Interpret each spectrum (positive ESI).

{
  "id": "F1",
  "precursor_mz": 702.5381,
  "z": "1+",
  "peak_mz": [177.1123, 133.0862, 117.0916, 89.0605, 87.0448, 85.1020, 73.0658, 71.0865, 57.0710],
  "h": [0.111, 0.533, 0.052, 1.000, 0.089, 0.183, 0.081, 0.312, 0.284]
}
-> Ion C35H76NO12+, likely [M+NH4]+ of C35H72O12; structure open. Likely class: Organooxygen compounds. Estimated probability 0.96. Retention time: 77.9 min.
Possible structures for C35H72O12 [M+NH4]+ (probability): CCCCCCCCCCCCCOCCOCCOCCOCCOCCOCCOCCOCCOCCOCCOCCO: 0.30 | CC(C)CCCCCCCCCCOCCOCCOCCOCCOCCOCCOCCOCCOCCOCCOCCO: 0.08 | none of these: 0.62
Peak assignments: 57.0710 C4H9+ | 71.0865 C5H11+ | 73.0658 C4H9O+ | 85.1020 C6H13+ | 87.0448 C4H7O2+ | 89.0605 C4H9O2+ | 117.0916 C6H13O2+ | 133.0862 C6H13O3+ | 177.1123 C8H17O4+

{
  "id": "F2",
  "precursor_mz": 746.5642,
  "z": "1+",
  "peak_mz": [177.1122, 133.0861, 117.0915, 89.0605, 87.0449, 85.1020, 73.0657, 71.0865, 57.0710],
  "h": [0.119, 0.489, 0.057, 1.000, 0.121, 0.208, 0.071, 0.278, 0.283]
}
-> Ion C37H80NO13+, likely [M+NH4]+ of C37H76O13; structure open. Likely class: Organooxygen compounds. Estimated probability 0.98. Retention time: 77.8 min.
Possible structures for C37H76O13 [M+NH4]+ (probability): CCCCCCCCCCCCCOCCOCCOCCOCCOCCOCCOCCOCCOCCOCCOCCOCCO: 0.30 | CC(C)CCCCCCCCCCOCCOCCOCCOCCOCCOCCOCCOCCOCCOCCOCCOCCO: 0.06 | none of these: 0.64
Peak assignments: 57.0710 C4H9+ | 71.0865 C5H11+ | 73.0657 C4H9O+ | 85.1020 C6H13+ | 87.0449 C4H7O2+ | 89.0605 C4H9O2+ | 117.0915 C6H13O2+ | 133.0861 C6H13O3+

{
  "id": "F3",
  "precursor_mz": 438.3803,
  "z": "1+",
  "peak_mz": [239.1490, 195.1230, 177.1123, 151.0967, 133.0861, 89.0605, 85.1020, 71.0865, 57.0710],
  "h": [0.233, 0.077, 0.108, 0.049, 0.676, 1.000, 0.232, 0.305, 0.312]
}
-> Ion C23H52NO6+, likely [M+NH4]+ of C23H48O6; structure open. Likely class: Organooxygen compounds. Estimated probability 0.91. Retention time: 77.9 min.
Possible structures for C23H48O6 [M+NH4]+ (probability): 2-[2-[2-[2-(2-tridecoxyethoxy)ethoxy]ethoxy]ethoxy]ethanol, CCCCCCCCCCCCCOCCOCCOCCOCCOCCO: 0.30 | CCCCCCCCCCCC(C)OCCOCCOCCOCCOCCO (in silico): 0.07 | none of these: 0.63
Peak assignments: 57.0710 C4H9+ | 71.0865 C5H11+ | 85.1020 C6H13+ | 151.0967 C6H15O4+ | 195.1230 C8H19O5+

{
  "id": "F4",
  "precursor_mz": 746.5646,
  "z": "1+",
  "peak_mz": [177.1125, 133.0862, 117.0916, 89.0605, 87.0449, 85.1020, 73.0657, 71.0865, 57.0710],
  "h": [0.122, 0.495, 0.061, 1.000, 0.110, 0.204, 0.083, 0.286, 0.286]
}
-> Ion C37H80NO13+, likely [M+NH4]+ of C37H76O13; structure open. Likely class: Organooxygen compounds. Estimated probability 0.98. Retention time: 77.9 min.
Possible structures for C37H76O13 [M+NH4]+ (probability): CCCCCCCCCCCCCOCCOCCOCCOCCOCCOCCOCCOCCOCCOCCOCCOCCO: 0.30 | CC(C)CCCCCCCCCCOCCOCCOCCOCCOCCOCCOCCOCCOCCOCCOCCOCCO: 0.06 | none of these: 0.64
Peak assignments: 57.0710 C4H9+ | 71.0865 C5H11+ | 73.0657 C4H9O+ | 85.1020 C6H13+ | 87.0449 C4H7O2+ | 89.0605 C4H9O2+ | 117.0916 C6H13O2+ | 133.0862 C6H13O3+ | 177.1125 C8H17O4+

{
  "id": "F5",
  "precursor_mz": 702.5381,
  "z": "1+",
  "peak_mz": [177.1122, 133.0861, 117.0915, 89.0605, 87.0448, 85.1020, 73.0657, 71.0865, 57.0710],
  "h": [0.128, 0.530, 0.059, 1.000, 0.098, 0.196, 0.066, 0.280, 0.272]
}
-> Ion C35H76NO12+, likely [M+NH4]+ of C35H72O12; structure open. Likely class: Organooxygen compounds. Estimated probability 0.96. Retention time: 77.9 min.
Possible structures for C35H72O12 [M+NH4]+ (probability): CCCCCCCCCCCCCOCCOCCOCCOCCOCCOCCOCCOCCOCCOCCOCCO: 0.30 | CC(C)CCCCCCCCCCOCCOCCOCCOCCOCCOCCOCCOCCOCCOCCOCCO: 0.08 | none of these: 0.62
Peak assignments: 57.0710 C4H9+ | 71.0865 C5H11+ | 73.0657 C4H9O+ | 85.1020 C6H13+ | 87.0448 C4H7O2+ | 89.0605 C4H9O2+ | 117.0915 C6H13O2+ | 133.0861 C6H13O3+ | 177.1122 C8H17O4+

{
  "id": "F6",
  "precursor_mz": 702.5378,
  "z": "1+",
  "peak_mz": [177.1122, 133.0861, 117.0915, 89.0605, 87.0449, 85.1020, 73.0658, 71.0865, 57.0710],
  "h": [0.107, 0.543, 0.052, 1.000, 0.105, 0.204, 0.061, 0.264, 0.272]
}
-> Ion C35H76NO12+, likely [M+NH4]+ of C35H72O12; structure open. Likely class: Organooxygen compounds. Estimated probability 0.96. Retention time: 77.8 min.
Possible structures for C35H72O12 [M+NH4]+ (probability): CCCCCCCCCCCCCOCCOCCOCCOCCOCCOCCOCCOCCOCCOCCOCCO: 0.30 | CC(C)CCCCCCCCCCOCCOCCOCCOCCOCCOCCOCCOCCOCCOCCOCCO: 0.08 | none of these: 0.62
Peak assignments: 57.0710 C4H9+ | 71.0865 C5H11+ | 73.0658 C4H9O+ | 85.1020 C6H13+ | 87.0449 C4H7O2+ | 89.0605 C4H9O2+ | 117.0915 C6H13O2+ | 133.0861 C6H13O3+ | 177.1122 C8H17O4+

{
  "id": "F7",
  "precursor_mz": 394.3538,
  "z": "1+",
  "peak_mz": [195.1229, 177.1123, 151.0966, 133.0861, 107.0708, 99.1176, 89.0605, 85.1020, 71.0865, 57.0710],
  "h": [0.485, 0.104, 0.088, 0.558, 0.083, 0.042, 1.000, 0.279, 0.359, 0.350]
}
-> Ion C21H48NO5+, likely [M+NH4]+ of C21H44O5; structure open. Likely class: Organooxygen compounds. Estimated probability 0.99. Retention time: 77.9 min.
Possible structures for C21H44O5 [M+NH4]+ (probability): 2-[2-[2-(2-tridecoxyethoxy)ethoxy]ethoxy]ethanol, CCCCCCCCCCCCCOCCOCCOCCOCCO: 0.30 | 2-[2-[2-[2-(11-methyldodecoxy)ethoxy]ethoxy]ethoxy]ethanol, CC(C)CCCCCCCCCCOCCOCCOCCOCCO: 0.05 | none of these: 0.65
Peak assignments: 57.0710 C4H9+ | 71.0865 C5H11+ | 85.1020 C6H13+ | 99.1176 C7H15+ | 107.0708 C4H11O3+ | 151.0966 C6H15O4+ | 195.1229 C8H19O5+

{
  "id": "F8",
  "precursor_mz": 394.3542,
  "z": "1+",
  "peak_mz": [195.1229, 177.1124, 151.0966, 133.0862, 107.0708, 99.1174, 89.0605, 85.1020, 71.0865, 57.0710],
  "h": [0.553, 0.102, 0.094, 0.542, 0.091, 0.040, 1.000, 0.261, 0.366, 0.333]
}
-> Ion C21H48NO5+, likely [M+NH4]+ of C21H44O5; structure open. Likely class: Organooxygen compounds. Estimated probability 0.99. Retention time: 77.9 min.
Possible structures for C21H44O5 [M+NH4]+ (probability): 2-[2-[2-(2-tridecoxyethoxy)ethoxy]ethoxy]ethanol, CCCCCCCCCCCCCOCCOCCOCCOCCO: 0.30 | 2-[2-[2-[2-(11-methyldodecoxy)ethoxy]ethoxy]ethoxy]ethanol, CC(C)CCCCCCCCCCOCCOCCOCCOCCO: 0.05 | none of these: 0.65
Peak assignments: 57.0710 C4H9+ | 71.0865 C5H11+ | 85.1020 C6H13+ | 99.1174 C7H15+ | 107.0708 C4H11O3+ | 151.0966 C6H15O4+ | 195.1229 C8H19O5+

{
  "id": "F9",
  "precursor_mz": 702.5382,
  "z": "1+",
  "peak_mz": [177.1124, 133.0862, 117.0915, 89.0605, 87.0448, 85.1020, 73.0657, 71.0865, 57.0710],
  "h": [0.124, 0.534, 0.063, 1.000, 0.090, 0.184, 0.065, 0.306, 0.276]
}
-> Ion C35H76NO12+, likely [M+NH4]+ of C35H72O12; structure open. Likely class: Organooxygen compounds. Estimated probability 0.96. Retention time: 77.9 min.
Possible structures for C35H72O12 [M+NH4]+ (probability): CCCCCCCCCCCCCOCCOCCOCCOCCOCCOCCOCCOCCOCCOCCOCCO: 0.30 | CC(C)CCCCCCCCCCOCCOCCOCCOCCOCCOCCOCCOCCOCCOCCOCCO: 0.08 | none of these: 0.62
Peak assignments: 57.0710 C4H9+ | 71.0865 C5H11+ | 73.0657 C4H9O+ | 85.1020 C6H13+ | 87.0448 C4H7O2+ | 89.0605 C4H9O2+ | 117.0915 C6H13O2+ | 133.0862 C6H13O3+ | 177.1124 C8H17O4+

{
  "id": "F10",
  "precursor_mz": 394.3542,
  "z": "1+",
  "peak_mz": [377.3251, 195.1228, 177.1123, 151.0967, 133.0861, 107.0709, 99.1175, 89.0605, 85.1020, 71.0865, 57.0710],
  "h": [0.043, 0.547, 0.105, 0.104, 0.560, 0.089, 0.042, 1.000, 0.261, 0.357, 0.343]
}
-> Ion C21H48NO5+, likely [M+NH4]+ of C21H44O5; structure open. Likely class: Organooxygen compounds. Estimated probability 0.99. Retention time: 77.9 min.
Possible structures for C21H44O5 [M+NH4]+ (probability): 2-[2-[2-(2-tridecoxyethoxy)ethoxy]ethoxy]ethanol, CCCCCCCCCCCCCOCCOCCOCCOCCO: 0.30 | 2-[2-[2-[2-(11-methyldodecoxy)ethoxy]ethoxy]ethoxy]ethanol, CC(C)CCCCCCCCCCOCCOCCOCCOCCO: 0.05 | none of these: 0.65
Peak assignments: 57.0710 C4H9+ | 71.0865 C5H11+ | 85.1020 C6H13+ | 99.1175 C7H15+ | 107.0709 C4H11O3+ | 151.0967 C6H15O4+ | 195.1228 C8H19O5+

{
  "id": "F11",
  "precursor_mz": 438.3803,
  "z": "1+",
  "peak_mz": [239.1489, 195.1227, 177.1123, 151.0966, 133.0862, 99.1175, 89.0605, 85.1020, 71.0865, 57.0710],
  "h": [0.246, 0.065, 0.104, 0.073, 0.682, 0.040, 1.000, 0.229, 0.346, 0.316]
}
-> Ion C23H52NO6+, likely [M+NH4]+ of C23H48O6; structure open. Likely class: Organooxygen compounds. Estimated probability 0.99. Retention time: 77.9 min.
Possible structures for C23H48O6 [M+NH4]+ (probability): 2-[2-[2-[2-(2-tridecoxyethoxy)ethoxy]ethoxy]ethoxy]ethanol, CCCCCCCCCCCCCOCCOCCOCCOCCOCCO: 0.30 | none of these: 0.70
Peak assignments: 57.0710 C4H9+ | 71.0865 C5H11+ | 85.1020 C6H13+ | 99.1175 C7H15+ | 151.0966 C6H15O4+

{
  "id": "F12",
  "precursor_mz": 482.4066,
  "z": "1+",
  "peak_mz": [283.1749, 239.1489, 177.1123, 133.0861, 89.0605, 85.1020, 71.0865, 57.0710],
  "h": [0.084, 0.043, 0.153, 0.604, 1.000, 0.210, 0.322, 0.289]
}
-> Ion C25H56NO7+, likely [M+NH4]+ of C25H52O7; structure open. Likely class: Organooxygen compounds. Estimated probability 0.99. Retention time: 77.9 min.
Possible structures for C25H52O7 [M+NH4]+ (probability): CCCCCCCCCCCCCOCCOCCOCCOCCOCCOCCO: 0.30 | CC(C)CCCCCCCCCCOCCOCCOCCOCCOCCOCCO: 0.11 | none of these: 0.59
Peak assignments: 57.0710 C4H9+ | 71.0865 C5H11+ | 85.1020 C6H13+

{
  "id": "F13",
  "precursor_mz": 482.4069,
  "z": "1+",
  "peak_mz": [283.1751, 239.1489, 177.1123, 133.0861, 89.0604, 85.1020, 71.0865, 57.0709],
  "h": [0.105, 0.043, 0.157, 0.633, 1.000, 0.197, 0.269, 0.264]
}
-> Ion C25H56NO7+, likely [M+NH4]+ of C25H52O7; structure open. Likely class: Organooxygen compounds. Estimated probability 0.99. Retention time: 77.9 min.
Possible structures for C25H52O7 [M+NH4]+ (probability): CCCCCCCCCCCCCOCCOCCOCCOCCOCCOCCO: 0.30 | CC(C)CCCCCCCCCCOCCOCCOCCOCCOCCOCCO: 0.11 | none of these: 0.59
Peak assignments: 57.0709 C4H9+ | 71.0865 C5H11+ | 85.1020 C6H13+

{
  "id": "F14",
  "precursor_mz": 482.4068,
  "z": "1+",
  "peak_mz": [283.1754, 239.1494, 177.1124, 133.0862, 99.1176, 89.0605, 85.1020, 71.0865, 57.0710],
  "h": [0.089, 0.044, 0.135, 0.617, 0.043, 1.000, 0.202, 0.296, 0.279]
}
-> Ion C25H56NO7+, likely [M+NH4]+ of C25H52O7; structure open. Likely class: Organooxygen compounds. Estimated probability 1.00. Retention time: 77.9 min.
Possible structures for C25H52O7 [M+NH4]+ (probability): CCCCCCCCCCCCCOCCOCCOCCOCCOCCOCCO: 0.30 | CC(C)CCCCCCCCCCOCCOCCOCCOCCOCCOCCO: 0.11 | none of these: 0.59
Peak assignments: 57.0710 C4H9+ | 71.0865 C5H11+ | 85.1020 C6H13+ | 99.1176 C7H15+ | 239.1494 C10H23O6+

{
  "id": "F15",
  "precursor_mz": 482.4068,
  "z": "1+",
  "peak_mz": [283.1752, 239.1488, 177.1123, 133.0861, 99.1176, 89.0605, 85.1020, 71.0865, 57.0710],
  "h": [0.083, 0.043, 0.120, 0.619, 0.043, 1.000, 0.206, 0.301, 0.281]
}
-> Ion C25H56NO7+, likely [M+NH4]+ of C25H52O7; structure open. Likely class: Organooxygen compounds. Estimated probability 0.99. Retention time: 77.9 min.
Possible structures for C25H52O7 [M+NH4]+ (probability): CCCCCCCCCCCCCOCCOCCOCCOCCOCCOCCO: 0.30 | CC(C)CCCCCCCCCCOCCOCCOCCOCCOCCOCCO: 0.11 | none of these: 0.59
Peak assignments: 57.0710 C4H9+ | 71.0865 C5H11+ | 85.1020 C6H13+ | 99.1176 C7H15+

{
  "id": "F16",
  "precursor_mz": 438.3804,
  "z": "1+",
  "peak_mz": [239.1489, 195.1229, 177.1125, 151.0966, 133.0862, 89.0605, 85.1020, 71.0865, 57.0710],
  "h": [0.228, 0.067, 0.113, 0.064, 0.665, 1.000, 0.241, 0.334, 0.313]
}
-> Ion C23H52NO6+, likely [M+NH4]+ of C23H48O6; structure open. Likely class: Organooxygen compounds. Estimated probability 0.99. Retention time: 77.9 min.
Possible structures for C23H48O6 [M+NH4]+ (probability): 2-[2-[2-[2-(2-tridecoxyethoxy)ethoxy]ethoxy]ethoxy]ethanol, CCCCCCCCCCCCCOCCOCCOCCOCCOCCO: 0.30 | none of these: 0.70
Peak assignments: 57.0710 C4H9+ | 71.0865 C5H11+ | 85.1020 C6H13+ | 151.0966 C6H15O4+ | 195.1229 C8H19O5+

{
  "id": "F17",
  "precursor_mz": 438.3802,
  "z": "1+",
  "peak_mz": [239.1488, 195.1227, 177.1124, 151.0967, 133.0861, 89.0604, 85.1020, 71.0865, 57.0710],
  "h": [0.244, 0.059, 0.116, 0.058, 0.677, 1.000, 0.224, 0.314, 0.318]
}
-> Ion C23H52NO6+, likely [M+NH4]+ of C23H48O6; structure open. Likely class: Organooxygen compounds. Estimated probability 0.99. Retention time: 77.9 min.
Possible structures for C23H48O6 [M+NH4]+ (probability): 2-[2-[2-[2-(2-tridecoxyethoxy)ethoxy]ethoxy]ethoxy]ethanol, CCCCCCCCCCCCCOCCOCCOCCOCCOCCO: 0.30 | none of these: 0.70
Peak assignments: 57.0710 C4H9+ | 71.0865 C5H11+ | 85.1020 C6H13+ | 151.0967 C6H15O4+

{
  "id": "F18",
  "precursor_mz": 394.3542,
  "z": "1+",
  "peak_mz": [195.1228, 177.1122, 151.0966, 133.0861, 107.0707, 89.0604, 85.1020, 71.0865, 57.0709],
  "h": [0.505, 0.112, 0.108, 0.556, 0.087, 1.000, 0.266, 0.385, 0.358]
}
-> Ion C21H48NO5+, likely [M+NH4]+ of C21H44O5; structure open. Likely class: Organooxygen compounds. Estimated probability 0.99. Retention time: 77.9 min.
Possible structures for C21H44O5 [M+NH4]+ (probability): 2-[2-[2-(2-tridecoxyethoxy)ethoxy]ethoxy]ethanol, CCCCCCCCCCCCCOCCOCCOCCOCCO: 0.30 | 2-[2-[2-[2-(11-methyldodecoxy)ethoxy]ethoxy]ethoxy]ethanol, CC(C)CCCCCCCCCCOCCOCCOCCOCCO: 0.05 | none of these: 0.65
Peak assignments: 57.0709 C4H9+ | 71.0865 C5H11+ | 85.1020 C6H13+ | 107.0707 C4H11O3+ | 151.0966 C6H15O4+

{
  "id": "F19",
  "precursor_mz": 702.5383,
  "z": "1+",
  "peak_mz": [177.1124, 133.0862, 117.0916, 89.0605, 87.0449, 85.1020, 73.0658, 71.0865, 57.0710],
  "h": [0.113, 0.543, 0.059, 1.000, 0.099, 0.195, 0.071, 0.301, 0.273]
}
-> Ion C35H76NO12+, likely [M+NH4]+ of C35H72O12; structure open. Likely class: Organooxygen compounds. Estimated probability 0.96. Retention time: 77.9 min.
Possible structures for C35H72O12 [M+NH4]+ (probability): CCCCCCCCCCCCCOCCOCCOCCOCCOCCOCCOCCOCCOCCOCCOCCO: 0.30 | CC(C)CCCCCCCCCCOCCOCCOCCOCCOCCOCCOCCOCCOCCOCCOCCO: 0.08 | none of these: 0.62
Peak assignments: 57.0710 C4H9+ | 71.0865 C5H11+ | 73.0658 C4H9O+ | 85.1020 C6H13+ | 87.0449 C4H7O2+ | 89.0605 C4H9O2+ | 117.0916 C6H13O2+ | 133.0862 C6H13O3+ | 177.1124 C8H17O4+

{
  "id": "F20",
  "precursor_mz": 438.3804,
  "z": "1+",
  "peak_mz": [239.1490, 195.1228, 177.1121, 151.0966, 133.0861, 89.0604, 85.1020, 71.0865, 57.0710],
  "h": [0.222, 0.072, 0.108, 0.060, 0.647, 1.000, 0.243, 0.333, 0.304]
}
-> Ion C23H52NO6+, likely [M+NH4]+ of C23H48O6; structure open. Likely class: Organooxygen compounds. Estimated probability 0.99. Retention time: 77.9 min.
Possible structures for C23H48O6 [M+NH4]+ (probability): 2-[2-[2-[2-(2-tridecoxyethoxy)ethoxy]ethoxy]ethoxy]ethanol, CCCCCCCCCCCCCOCCOCCOCCOCCOCCO: 0.30 | none of these: 0.70
Peak assignments: 57.0710 C4H9+ | 71.0865 C5H11+ | 85.1020 C6H13+ | 151.0966 C6H15O4+ | 195.1228 C8H19O5+

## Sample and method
Source: Streptomyces coelicolor
Mass spectrometer: Diones UltiMate 3000
Preparation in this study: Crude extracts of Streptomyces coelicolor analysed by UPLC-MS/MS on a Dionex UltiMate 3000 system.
Data set: Streptomyces data August 2019
Keywords: Streptomyces
MassIVE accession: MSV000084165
